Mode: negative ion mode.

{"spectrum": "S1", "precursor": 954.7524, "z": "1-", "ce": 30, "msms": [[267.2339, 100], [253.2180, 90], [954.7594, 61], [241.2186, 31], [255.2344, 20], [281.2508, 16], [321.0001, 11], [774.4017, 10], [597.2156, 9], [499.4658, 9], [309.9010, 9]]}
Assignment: Not annotated. tR 19.3 min.

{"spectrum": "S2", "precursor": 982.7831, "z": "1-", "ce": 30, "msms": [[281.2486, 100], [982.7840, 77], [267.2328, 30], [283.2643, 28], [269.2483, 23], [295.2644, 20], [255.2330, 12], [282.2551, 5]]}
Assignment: No confident match or formula. tR 19.3 min.

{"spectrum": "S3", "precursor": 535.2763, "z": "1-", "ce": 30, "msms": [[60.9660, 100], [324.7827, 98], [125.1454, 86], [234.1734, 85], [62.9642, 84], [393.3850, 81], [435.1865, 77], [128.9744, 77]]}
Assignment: Not annotated. tR 19.3 min.

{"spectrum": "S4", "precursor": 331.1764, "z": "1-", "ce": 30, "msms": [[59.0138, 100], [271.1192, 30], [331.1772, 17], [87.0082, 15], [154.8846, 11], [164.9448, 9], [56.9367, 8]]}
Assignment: The ion is C16H27O7-. tR 19.3 min.
Assigned peaks: 59.0138 = C2H3O2- | 87.0082 = C3H3O3- | 271.1192 = C13H19O6- | 331.1772 = C16H27O7- (precursor)

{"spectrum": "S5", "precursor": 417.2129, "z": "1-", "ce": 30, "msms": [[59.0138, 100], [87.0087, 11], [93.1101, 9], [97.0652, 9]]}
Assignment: The ion is C20H33O9-. tR 19.3 min.
Assigned peaks: 59.0138 = C2H3O2- | 87.0087 = C3H3O3- | 97.0652 = C6H9O-

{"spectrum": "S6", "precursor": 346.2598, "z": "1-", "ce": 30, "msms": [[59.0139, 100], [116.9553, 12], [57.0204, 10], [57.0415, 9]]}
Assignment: The ion is C18H36NO5-. tR 19.3 min.
Assigned peaks: 59.0139 = C2H3O2-

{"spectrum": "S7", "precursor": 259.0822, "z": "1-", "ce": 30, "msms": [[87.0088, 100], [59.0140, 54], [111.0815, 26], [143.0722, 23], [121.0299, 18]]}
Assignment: The ion is C11H15O7-. tR 19.3 min.
Assigned peaks: 59.0140 = C2H3O2- | 87.0088 = C3H3O3- | 111.0815 = C7H11O- | 121.0299 = C7H5O2- | 143.0722 = C7H11O3-

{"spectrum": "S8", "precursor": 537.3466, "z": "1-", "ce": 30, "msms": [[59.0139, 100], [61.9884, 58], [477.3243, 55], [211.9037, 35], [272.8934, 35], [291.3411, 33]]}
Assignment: Not annotated. tR 19.4 min.

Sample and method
Source: Caenorhabditis elegans
Instrument: Thermo Orbitrap ID-X Tribrid
Method: negative mode lipidomics, C18
Time: day 1 adult
Genotype: osm-8(dr170) mutant
Medium: NGM plates with OP50, 51 mM NaCl
Material: whole worms (day 1 adults)
This injection: sample source: C.Elegans tissue
Project: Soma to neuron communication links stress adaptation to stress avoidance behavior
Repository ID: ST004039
